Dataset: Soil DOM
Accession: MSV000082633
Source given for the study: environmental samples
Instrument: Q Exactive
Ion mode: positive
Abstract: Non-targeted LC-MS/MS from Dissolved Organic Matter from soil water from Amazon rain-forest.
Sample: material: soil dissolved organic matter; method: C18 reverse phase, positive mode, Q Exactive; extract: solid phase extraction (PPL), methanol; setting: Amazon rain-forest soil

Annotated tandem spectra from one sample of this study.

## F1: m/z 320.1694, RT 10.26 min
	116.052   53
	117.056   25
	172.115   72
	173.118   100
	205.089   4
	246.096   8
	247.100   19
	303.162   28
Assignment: Unknown.

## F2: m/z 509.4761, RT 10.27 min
	130.158   83 C8H20N+
	156.138   10 C9H18NO+
	255.242   100 C15H31N2O+
Assignment: Ion formula C30H61N4O2+; adduct and structure open. Confidence 0.98.

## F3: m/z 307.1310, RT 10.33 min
	177.090   2
	191.085   3
	204.092   7
	209.116   2
	219.116   23 C17H15+ (C3H4O3 lost)
	229.100   8 C18H13+ (C2H6O3 lost)
	232.087   15 C17H12O+•
	233.095   3
	247.110   68 C18H15O+ (C2H4O2 lost)
	275.105   100 C19H15O2+ (CH4O lost)
	293.116   30 C19H17O3+ (CH2 lost)
	307.132   15 precursor
Assignment: Ion formula probably C20H19O3+. Confidence 0.85.

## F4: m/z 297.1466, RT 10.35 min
	79.054   3
	81.070   8 C6H9+
	83.085   4
	93.070   3
	95.049   4
	95.085   10 C7H11+
	97.065   3
	97.101   2
	107.085   5 C8H11+
	109.101   6 C8H13+
	121.101   7 C9H13+
	123.116   4
	135.116   7 C10H15+
	147.116   3
	175.075   3
	194.071   2
	208.087   12 C15H12O+•
	222.103   23 C16H14O+•
	223.110   8 C16H15O+ (C3H6O2 lost)
	234.230   3
	237.126   100 C17H17O+ (C2H4O2 lost)
	251.105   5 C17H15O2+ (C2H6O lost)
	261.220   4
	265.121   31 C18H17O2+ (CH4O lost)
	279.230   12
Assignment: Ion formula C19H21O3+; adduct and structure open. Confidence 0.99.

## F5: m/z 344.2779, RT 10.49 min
	81.070   21 C6H9+
	83.085   5 C6H11+
	85.101   5 C6H13+
	88.075   10
	91.054   12 C7H7+
	93.069   5 C7H9+
	95.085   23 C7H11+
	97.064   5 C6H9O+
	97.101   6 C7H13+
	105.033   15 C7H5O+
	106.036   5
	109.101   19 C8H13+
	113.096   6 C7H13O+
	119.085   5 C9H11+
	121.101   14 C9H13+
	135.116   11 C10H15+
	149.023   10
	149.132   6 C11H17+
	163.075   11 C10H11O2+
	164.078   5
	169.122   6 C10H17O2+
	193.157   5
	231.210   17 C17H27+
	277.215   32 C18H29O2+ (CH9NO2 lost)
	294.249   16
	295.225   100 C18H31O3+ (CH7NO lost)
	299.276   5
	309.242   11 C19H33O3+ (H2O + NH3 lost)
Assignment: Ion formula C19H38NO4+; adduct and structure open. Likely class: Fatty Acyls. Confidence 1.00.

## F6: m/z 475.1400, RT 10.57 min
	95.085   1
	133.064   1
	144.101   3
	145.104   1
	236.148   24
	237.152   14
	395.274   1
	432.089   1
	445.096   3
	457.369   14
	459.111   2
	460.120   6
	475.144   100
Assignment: Unassigned.

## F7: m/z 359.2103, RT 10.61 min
	301.132   2
	303.147   7 C20H19N2O+ (C4H8 lost)
	329.163   74 C22H21N2O+ (C2H6 lost)
	343.179   20 C23H23N2O+ (CH4 lost)
	344.187   51 C23H24N2O+•
	359.210   100 precursor
Assignment: Likely formula C24H26N2O ([M+H]+, ion C24H27N2O+). Confidence 0.82.

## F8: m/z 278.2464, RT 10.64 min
	79.054   11 C6H7+
	81.070   92 C6H9+
	85.101   29 C6H13+
	89.059   77
	93.070   30 C7H9+
	95.085   100 C7H11+
	107.070   95
	107.085   33 C8H11+
	109.101   53 C8H13+
	121.101   50 C9H13+
	123.116   45 C9H15+
	131.085   20 C10H11+
	133.101   21 C10H13+
	135.116   35 C10H15+
	137.132   21 C10H17+
	145.100   10 C11H13+
	147.116   9 C11H15+
	149.132   26 C11H17+
	159.116   9
	161.132   12 C12H17+
	163.147   27 C12H19+
	173.132   21
	177.163   22 C13H21+
	187.147   22
	235.135   9
	243.209   49 C18H27+ (H2O + NH3 lost)
	261.220   92 C18H29O+ (NH3 lost)
	278.246   78 precursor
Assignment: Ion formula C18H32NO+; adduct and structure open. Confidence 0.96.

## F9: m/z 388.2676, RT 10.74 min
	79.054   8 C6H7+
	81.070   40 C6H9+
	83.085   16 C6H11+
	91.054   10 C7H7+
	93.069   10 C7H9+
	95.085   55 C7H11+
	97.101   13 C7H13+
	105.069   8 C8H9+
	107.085   19 C8H11+
	109.101   60 C8H13+
	119.085   14 C9H11+
	121.101   19 C9H13+
	123.116   36 C9H15+
	133.100   24 C10H13+
	135.116   21 C10H15+
	137.095   10 C9H13O+
	137.132   9 C10H17+
	147.116   11 C11H15+
	149.132   13 C11H17+
	151.111   14 C10H15O+
	179.179   42 C13H23+
	189.163   68 C14H21+
	205.194   12 C15H25+
	207.173   100 C14H23O+
	225.184   37 C14H25O2+
	233.188   9
	251.199   44 C16H27O2+
	311.220   11 C18H31O4+ (C2H7NO2 lost)
Assignment: Likely formula C20H34O6 ([M+NH4]+, ion C20H38NO6+). Confidence 0.99.

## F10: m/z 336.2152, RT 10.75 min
	83.085   6 C6H11+
	85.101   6 C6H13+
	89.059   20
	98.060   4 C5H8NO+
	117.054   7 C5H9O3+
	130.086   3 C6H12NO2+
	133.085   6
	142.049   3 C6H8NO3+
	150.054   4 C8H8NO2+
	151.096   24 C6H15O4+
	156.065   4 C7H10NO3+
	168.065   3 C8H10NO3+
	178.049   15 C9H8NO3+
	179.090   3
	184.059   5 C8H10NO4+
	192.101   3 C11H14NO2+
	196.059   35 C9H10NO4+
	198.075   5 C9H12NO4+
	210.075   41 C10H12NO4+
	248.200   5 C16H26NO+ (C3H4O3 lost)
	276.194   20 C17H26NO2+ (C2H4O2 lost)
	278.124   3
	286.179   3 C18H24NO2+ (CH6O2 lost)
	304.189   17 C18H26NO3+ (CH4O lost)
	308.221   6 C18H30NO3+ (CO lost)
	319.284   6
	322.200   9 C18H28NO4+ (CH2 lost)
	336.215   100 precursor
Assignment: Likely formula C19H29NO4 ([M+H]+, ion C19H30NO4+). Confidence 0.81.

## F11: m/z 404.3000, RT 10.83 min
	81.070   65 C6H9+
	83.085   36 C6H11+
	91.054   12 C7H7+
	95.085   100 C7H11+
	97.101   43 C7H13+
	105.069   11 C8H9+
	107.085   13 C8H11+
	109.101   74 C8H13+
	111.116   23 C8H15+
	119.085   16 C9H11+
	121.101   19 C9H13+
	123.116   54 C9H15+
	129.018   32 C5H5O4+
	133.100   20 C10H13+
	135.116   14 C10H15+
	137.132   42 C10H17+
	147.116   18 C11H15+
	151.111   12 C10H15O+
	151.148   31 C11H19+
	156.138   15 C9H18NO+
	157.012   13 C6H5O5+
	161.132   19 C12H17+
	185.080   14 C9H13O4+
	207.209   40 C15H27+
	217.194   78 C16H25+
	235.205   87
	267.230   55 C17H31O2+
	327.252   17 C19H35O4+ (C2H7NO2 lost)
Assignment: Likely formula C21H38O6 ([M+NH4]+, ion C21H42NO6+). Confidence 0.99.

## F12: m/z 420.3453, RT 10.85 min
	79.054   3
	81.070   43 C6H9+
	83.085   30 C6H11+
	93.069   3
	95.085   97 C7H11+
	97.101   8 C7H13+
	109.101   100 C8H13+
	121.101   3
	123.116   30 C9H15+
	129.017   3
	137.131   2
	149.095   3
	159.117   4
	161.132   2
	165.163   21 C12H21+
	197.786   2
	225.184   46 C14H25O2+
	262.094   3
	280.103   8
	285.204   23
	315.231   8
	385.309   9 C26H41O2+ (H2O + NH3 lost)
	403.319   5 C26H43O3+ (NH3 lost)
Assignment: Ion formula C26H46NO3+; adduct and structure open. Confidence 1.00.

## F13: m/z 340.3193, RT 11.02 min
	81.070   67 C6H9+
	83.085   80 C6H11+
	85.101   14 C6H13+
	93.070   14 C7H9+
	95.085   64 C7H11+
	97.101   100 C7H13+
	109.101   47 C8H13+
	111.116   54 C8H15+
	121.101   18 C9H13+
	123.116   38 C9H15+
	125.132   23 C9H17+
	133.100   13
	135.116   22 C10H15+
	137.132   18
	139.111   12
	141.127   25
	147.116   18
	149.132   18 C11H17+
	161.132   12
	165.127   12 C11H17O+
	175.147   16
	179.142   15
	207.174   13
	287.272   29
	295.297   17
	305.282   42 C21H37O+ (H2O + NH3 lost)
	323.293   18 C21H39O2+ (NH3 lost)
	340.324   46
Assignment: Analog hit: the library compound | NCCCCCCCCCCCCCCCC(=O)C1CCCCC1 | [M+H]+ | delta +1.9793 | +O -CH2. Formula C21H41NO2, [M+H]+. The formula is firmer than the structure.

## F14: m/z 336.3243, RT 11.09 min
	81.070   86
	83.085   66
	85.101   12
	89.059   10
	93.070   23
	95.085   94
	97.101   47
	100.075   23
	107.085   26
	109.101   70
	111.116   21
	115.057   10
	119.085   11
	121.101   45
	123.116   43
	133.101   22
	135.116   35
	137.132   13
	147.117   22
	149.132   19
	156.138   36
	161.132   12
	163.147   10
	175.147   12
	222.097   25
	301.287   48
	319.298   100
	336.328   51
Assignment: Unassigned.

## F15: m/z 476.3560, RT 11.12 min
	81.070   10 C6H9+
	83.085   6 C6H11+
	95.085   14 C7H11+
	97.101   7 C7H13+
	109.101   8 C8H13+
	111.116   2
	117.054   100 C5H9O3+
	121.101   6 C9H13+
	123.116   2
	135.116   5 C10H15+
	149.132   4
	159.064   8 C7H11O4+
	265.252   12 C18H33O+
	339.288   41 C21H39O3+
	381.298   90 C23H41O4+ (C2H9NO3 lost)
	441.318   4 C25H45O6+ (H2O + NH3 lost)
Assignment: Likely formula C25H46O7 ([M+NH4]+, ion C25H50NO7+). Confidence 0.99.
Ranked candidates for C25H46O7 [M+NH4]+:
CCCCCCCCCCCCCCCC(CC(=O)OC(CO)COC(C)=O)OC(C)=O (0.09)
other (0.91)

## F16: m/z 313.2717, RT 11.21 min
	81.070   56 C6H9+
	83.085   86 C6H11+
	85.101   30 C6H13+
	93.069   22 C7H9+
	95.085   69 C7H11+
	97.101   100 C7H13+
	107.085   20 C8H11+
	109.101   70 C8H13+
	111.116   51 C8H15+
	113.096   27 C7H13O+
	121.101   28 C9H13+
	123.116   34 C9H15+
	125.132   15 C9H17+
	127.111   19 C8H15O+
	133.100   19 C10H13+
	135.116   20 C10H15+
	141.127   16 C9H17O+
	147.117   15 C11H15+
	149.132   16 C11H17+
	161.132   23 C12H17+
	163.147   15 C12H19+
	165.127   16 C11H17O+
	175.148   17
	245.225   30 C18H29+ (CH8O3 lost)
	253.251   23 C17H33O+ (C2H4O2 lost)
	263.235   42 C18H31O+ (CH6O2 lost)
	281.245   19 C18H33O2+ (CH4O lost)
	299.256   95 C18H35O3+ (CH2 lost)
Assignment: Ion formula C19H37O3+; adduct and structure open. Likely class: Fatty Acyls. Confidence 1.00.

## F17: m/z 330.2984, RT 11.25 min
	81.070   57 C6H9+
	83.085   26 C6H11+
	85.101   11 C6H13+
	95.085   57 C7H11+
	97.101   39 C7H13+
	109.101   35 C8H13+
	111.116   21 C8H15+
	123.116   26 C9H15+
	126.135   5
	135.116   7 C10H15+
	137.132   6 C10H17+
	147.116   6 C11H15+
	151.147   6 C11H19+
	155.142   65 C10H19O+
	161.132   7 C12H17+
	165.163   7 C12H21+
	189.163   6
	192.159   6 C9H22NO3+
	227.894   5
	235.241   7 C17H31+ (C2H9NO3 lost)
	245.225   49 C18H29+ (CH11NO3 lost)
	263.236   48 C18H31O+ (CH9NO2 lost)
	281.246   34 C18H33O2+ (CH7NO lost)
	299.256   100 C18H35O3+ (CH5N lost)
	313.272   10 C19H37O3+ (NH3 lost)
Assignment: Ion formula C19H40NO3+; adduct and structure open. Confidence 0.98.

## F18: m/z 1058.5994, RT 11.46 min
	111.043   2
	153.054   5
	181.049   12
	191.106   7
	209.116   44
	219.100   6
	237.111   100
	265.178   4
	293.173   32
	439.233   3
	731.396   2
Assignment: Not annotated.

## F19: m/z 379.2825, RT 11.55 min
	79.054   5 C6H7+
	81.070   9 C6H9+
	83.085   4
	85.065   10 C5H9O+
	91.912   3
	93.070   13 C7H9+
	95.085   9 C7H11+
	97.064   15 C6H9O+
	107.085   10 C8H11+
	109.101   4
	121.101   7 C9H13+
	135.116   56 C10H15+
	145.101   3
	153.127   40 C10H17O+
	163.111   10 C11H15O+
	167.142   8 C11H19O+
	179.142   21 C12H19O+
	181.121   7 C11H17O2+
	185.152   2
	193.121   80 C12H17O2+
	199.132   3
	205.158   21 C14H21O+
	231.158   63 C12H23O4+
	263.199   36 C17H27O2+
	319.262   12 C21H35O2+ (C2H4O2 lost)
	347.257   100 C22H35O3+ (CH4O lost)
	379.281   23 precursor
Assignment: Ion formula C23H39O4+; adduct and structure open. Confidence 0.97.

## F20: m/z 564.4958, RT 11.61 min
	81.070   32 C6H9+
	83.085   15 C6H11+
	85.028   3
	91.054   5 C7H7+
	93.070   4
	95.085   26 C7H11+
	97.064   3
	97.101   12 C7H13+
	99.080   5 C6H11O+
	107.085   5 C8H11+
	109.101   12 C8H13+
	111.080   9 C7H11O+
	121.101   12 C9H13+
	123.116   6 C9H15+
	131.085   5 C10H11+
	133.101   46 C10H13+
	147.116   4 C11H15+
	149.132   16 C11H17+
	163.147   17 C12H19+
	167.142   5 C11H19O+
	173.132   41 C13H17+
	191.141   28 C13H19O+
	209.153   100 C13H21O2+
	227.163   32 C13H23O3+
	244.189   79 C13H26NO3+
	303.302   3
	321.313   25 C22H41O+
	546.489   4
Assignment: Ion formula probably C35H66NO4+. Confidence 0.82.
